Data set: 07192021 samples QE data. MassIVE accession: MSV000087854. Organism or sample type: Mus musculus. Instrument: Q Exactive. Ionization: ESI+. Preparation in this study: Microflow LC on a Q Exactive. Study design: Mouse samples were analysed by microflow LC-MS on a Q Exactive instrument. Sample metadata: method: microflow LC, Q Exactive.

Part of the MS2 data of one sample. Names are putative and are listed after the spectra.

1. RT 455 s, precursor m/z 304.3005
58.0657 (13) [C3H8N+] 91.0544 (46) [C7H7+] 212.2376 (20) [C14H30N+ (C7H8 lost)] 304.3004 (100) [C21H38N+ (precursor)]
2. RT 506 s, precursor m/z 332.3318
58.0657 (17) [C3H8N+] 91.0543 (43) [C7H7+] 240.2689 (25) [C16H34N+ (C7H8 lost)] 285.8534 (3) 308.8695 (4) 332.3317 (100) [C23H42N+ (precursor)]
3. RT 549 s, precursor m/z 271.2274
55.0548 (26) [C4H7+] 57.0704 (42) [C4H9+] 67.0547 (30) [C5H7+] 69.0703 (63) [C5H9+] 71.0859 (52) [C5H11+] 81.0701 (68) [C6H9+ (C10H22O3 lost)] 83.0858 (61) [C6H11+ (C10H20O3 lost)] 85.0648 (23) [C5H9O+ (C11H22O2 lost)] 85.1014 (34) [C6H13+ (C10H18O3 lost)] 95.0856 (73) [C7H11+ (C9H20O3 lost)] 97.1013 (55) [C7H13+ (C9H18O3 lost)] 99.0806 (39) [C6H11O+ (C10H20O2 lost)] 109.1014 (50) [C8H13+ (C8H18O3 lost)] 111.1168 (26) [C8H15+ (C8H16O3 lost)] 113.0963 (31) [C7H13O+ (C9H18O2 lost)] 121.1012 (35) [C9H13+ (C7H18O3 lost)] 123.1168 (32) [C9H15+ (C7H16O3 lost)] 133.1013 (22) 135.1169 (34) [C10H15+ (C6H16O3 lost)] 217.1951 (40) 235.2062 (28) [C16H27O+ (2 H2O lost)] 271.2270 (100) [C16H31O3+ (precursor)]
4. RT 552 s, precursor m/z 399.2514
53.0352 (4) 55.0548 (36) [C4H7+] 57.0705 (69) [C4H9+] 58.9378 (4) 59.0497 (5) [C3H7O+] 83.0812 (6) 83.0859 (42) [C6H11+] 98.9841 (17) [H4O4P+] 101.0963 (27) 143.0110 (14) [C2H8O5P+] 199.0732 (100) [C6H16O5P+] 227.8873 (5) 299.1620 (43) [C12H28O6P+ (C6H12O lost)]
5. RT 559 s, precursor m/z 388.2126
74.0970 (13) [C4H12N+] 86.8861 (7) 105.0336 (19) [C7H5O+] 163.0758 (100) [C10H11O2+] 286.2073 (9) 321.6868 (8)
6. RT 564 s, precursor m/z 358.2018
72.9571 (5) 74.0968 (10) [C4H12N+] 91.0544 (100) [C7H7+] 149.0237 (86) [C8H5O3+] 273.8519 (5)
7. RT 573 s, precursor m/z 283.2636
55.0548 (41) [C4H7+] 57.0704 (100) [C4H9+] 69.0703 (87) [C5H9+] 71.0859 (78) [C5H11+] 81.0702 (80) [C6H9+] 83.0858 (80) [C6H11+] 85.1015 (40) [C6H13+ (C12H22O2 lost)] 93.0701 (31) [C7H9+ (C11H26O2 lost)] 95.0856 (86) [C7H11+ (C11H24O2 lost)] 97.1013 (73) [C7H13+ (C11H22O2 lost)] 107.0855 (47) [C8H11+ (C10H24O2 lost)] 109.1015 (53) [C8H13+ (C10H22O2 lost)] 111.0807 (33) [C7H11O+ (C11H24O lost)] 121.1014 (65) [C9H13+ (C9H22O2 lost)] 135.1171 (74) [C10H15+ (C8H20O2 lost)] 139.1120 (34) [C9H15O+ (C9H20O lost)] 149.1326 (58) [C11H17+ (C7H18O2 lost)] 153.1270 (32) 163.1483 (42) 177.1644 (29) 247.2423 (65) [C18H31+ (2 H2O lost)] 265.2528 (37) [C18H33O+ (H2O lost)]
8. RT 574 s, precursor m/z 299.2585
55.0548 (17) [C4H7+] 57.0705 (19) [C4H9+] 67.0547 (29) [C5H7+] 69.0703 (42) [C5H9+] 71.0859 (12) [C5H11+] 81.0702 (75) [C6H9+] 83.0858 (76) [C6H11+] 95.0857 (100) [C7H11+] 97.1013 (55) [C7H13+] 107.0858 (10) [C8H11+ (C10H24O3 lost)] 109.1014 (76) [C8H13+ (C10H22O3 lost)] 111.1169 (24) [C8H15+ (C10H20O3 lost)] 123.1170 (35) [C9H15+ (C9H20O3 lost)] 135.1171 (11) [C10H15+ (C8H20O3 lost)] 137.1327 (10) [C10H17+ (C8H18O3 lost)] 149.1324 (16) [C11H17+ (C7H18O3 lost)] 163.1483 (12) [C12H19+ (C6H16O3 lost)] 235.2428 (15) [C17H31+ (CH2O2 + H2O lost)] 245.2262 (15) [C18H29+ (3 H2O lost)] 263.2375 (22) [C18H31O+ (2 H2O lost)] 281.2481 (10) [C18H33O2+ (H2O lost)] 299.2586 (22) [C18H35O3+ (precursor)]
9. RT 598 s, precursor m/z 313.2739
55.0548 (8) [C4H7+] 57.0340 (13) [C3H5O+] 57.0704 (55) [C4H9+] 67.0547 (9) [C5H7+] 69.0704 (15) [C5H9+] 71.0859 (42) [C5H11+] 81.0700 (19) [C6H9+] 83.0856 (21) [C6H11+] 85.1013 (26) [C6H13+] 89.0599 (4) 95.0857 (39) [C7H11+] 97.1014 (14) [C7H13+] 103.0758 (3) [C5H11O2+] 107.0853 (3) [C8H11+] 109.1015 (19) [C8H13+] 113.0968 (3) [C7H13O+] 123.1170 (14) [C9H15+ (C10H22O3 lost)] 137.1328 (4) [C10H17+ (C9H20O3 lost)] 257.2477 (11) [C16H33O2+ (C3H4O lost)] 259.2418 (4) [C19H31+ (3 H2O lost)] 298.3708 (4) 313.2741 (100) [C19H37O3+ (precursor)]
10. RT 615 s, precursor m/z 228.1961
55.0548 (18) [C4H7+ (C9H19NO2 lost)] 67.0547 (27) [C5H7+ (C8H19NO2 lost)] 69.0702 (19) [C5H9+ (C8H17NO2 lost)] 81.0702 (35) [C6H9+ (C7H17NO2 lost)] 83.0858 (41) [C6H11+ (C7H15NO2 lost)] 93.0702 (14) [C7H9+ (C6H17NO2 lost)] 95.0857 (100) [C7H11+ (C6H15NO2 lost)] 97.0650 (9) [C6H9O+ (C7H17NO lost)] 97.1014 (27) [C7H13+ (C6H13NO2 lost)] 107.0859 (10) [C8H11+ (C5H15NO2 lost)] 109.1013 (65) [C8H13+ (C5H13NO2 lost)] 111.0807 (12) [C7H11O+ (C6H15NO lost)] 119.0857 (22) [C9H11+ (C4H15NO2 lost)] 123.1169 (8) [C9H15+ (C4H11NO2 lost)] 133.1014 (25) [C10H13+ (C3H13NO2 lost)] 137.0963 (12) 147.1173 (16) [C11H15+ (C2H11NO2 lost)] 151.1487 (11) [C11H19+ (C2H7NO2 lost)] 175.1485 (80) [C13H19+ (2 H2O + NH3 lost)] 193.1590 (30) [C13H21O+ (H2O + NH3 lost)] 211.1698 (13) [C13H23O2+ (NH3 lost)] 228.1966 (14) [C13H26NO2+ (precursor)]
11. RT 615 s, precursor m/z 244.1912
55.0548 (34) [C4H7+ (C9H19NO3 lost)] 57.0704 (11) [C4H9+ (C9H17NO3 lost)] 67.0546 (34) [C5H7+ (C8H19NO3 lost)] 69.0703 (38) [C5H9+ (C8H17NO3 lost)] 79.0546 (19) [C6H7+ (C7H19NO3 lost)] 81.0701 (93) [C6H9+ (C7H17NO3 lost)] 83.0858 (72) [C6H11+ (C7H15NO3 lost)] 93.0700 (33) [C7H9+ (C6H17NO3 lost)] 95.0856 (59) [C7H11+ (C6H15NO3 lost)] 97.0649 (16) [C6H9O+ (C7H17NO2 lost)] 97.1013 (63) [C7H13+ (C6H13NO3 lost)] 107.0856 (41) [C8H11+ (C5H15NO3 lost)] 111.0808 (19) [C7H11O+ (C6H15NO2 lost)] 111.1171 (11) [C8H15+ (C5H11NO3 lost)] 121.1013 (46) [C9H13+ (C4H13NO3 lost)] 131.0858 (19) [C10H11+ (C3H15NO3 lost)] 135.1172 (13) [C10H15+ (C3H11NO3 lost)] 163.1484 (100) [C12H19+ (CH7NO3 lost)] 181.1591 (73) [C12H21O+ (CH5NO2 lost)] 226.1806 (13) [C13H24NO2+ (H2O lost)] 227.1648 (13) [C13H23O3+ (NH3 lost)] 244.1907 (21) [C13H26NO3+ (precursor)]
12. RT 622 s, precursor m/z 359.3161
55.0548 (13) [C4H7+] 57.0341 (6) [C3H5O+] 57.0705 (100) [C4H9+] 67.0547 (27) [C5H7+] 69.0703 (20) [C5H9+] 71.0859 (76) [C5H11+] 75.0444 (4) [C3H7O2+] 81.0702 (49) [C6H9+] 83.0858 (35) [C6H11+] 85.1014 (52) [C6H13+] 95.0857 (73) [C7H11+] 97.1013 (38) [C7H13+] 109.1013 (47) [C8H13+] 111.1170 (20) [C8H15+] 123.1170 (25) [C9H15+] 125.1325 (3) [C9H17+] 137.1326 (11) [C10H17+] 151.1481 (4) [C11H19+] 249.2577 (3) [C18H33+ (C3H10O4 lost)] 267.2692 (12) [C18H35O+ (C3H8O3 lost)] 285.2781 (10) 341.3056 (78) [C21H41O3+ (H2O lost)]

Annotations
1 (304.3005): Benzododecinium, CCCCCCCCCCCC[N+](C)(C)Cc1ccccc1 or a close isomer (C21H38N, [M]+). Class: Benzene and substituted derivatives.
Chance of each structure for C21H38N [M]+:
Benzododecinium, CCCCCCCCCCCC[N+](C)(C)Cc1ccccc1: 97%
none of these: 3%
2 (332.3318): Benzyl-dimethyl-tetradecylammonium, CCCCCCCCCCCCCC[N+](C)(C)Cc1ccccc1 or a close isomer (C23H42N, [M]+). Class: Benzene and substituted derivatives.
Chance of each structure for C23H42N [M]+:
Benzyl-dimethyl-tetradecylammonium, CCCCCCCCCCCCCC[N+](C)(C)Cc1ccccc1: 95%
none of these: 5%
3 (271.2274): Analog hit: FA 16:1 | [M+H]+ | delta +15.9949 | +O. So [M+H]+ of C16H30O3. Most simply an extra oxygen (hydroxylated or oxidized form), position undetermined. The link is tentative.
4 (399.2514): Tri(butoxyethyl)phosphate, C18H39O7P, [M+H]+, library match (level 2). SMILES CCCCOCCOP(=O)(OCCOCCCC)OCCOCCCC. Class: Organic acids and derivatives > Organic phosphoric acids and derivatives.
5 (388.2126): Composition C22H30NO5+; not identified further.
6 (358.2018): Composition C21H28NO4+; not identified further.
7 (283.2636): Lipid FA 18:1 (C18H34O2, [M+H]+), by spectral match. Class: fatty acid.
8 (299.2585): Composition C18H35O3+; not identified further. Class: Fatty Acyls.
9 (313.2739): Composition C19H37O3+; not identified further. Class: Glycerolipids.
10 (228.1961): Composition C13H26NO2+; not identified further. Class: Fatty Acyls.
11 (244.1912): C13H26NO3+; most likely C13H25NO3 as [M+H]+. No structure assigned. Class: Fatty Acyls.
Chance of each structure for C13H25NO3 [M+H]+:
13-amino-13-oxotridecanoic acid, NC(=O)CCCCCCCCCCCC(=O)O (in silico): 13%
none of these: 87%
12 (359.3161): [M+H]+ of MG 18:0, C21H42O4; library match, given at the level the spectrum supports. Belongs to monoacylglycerol.
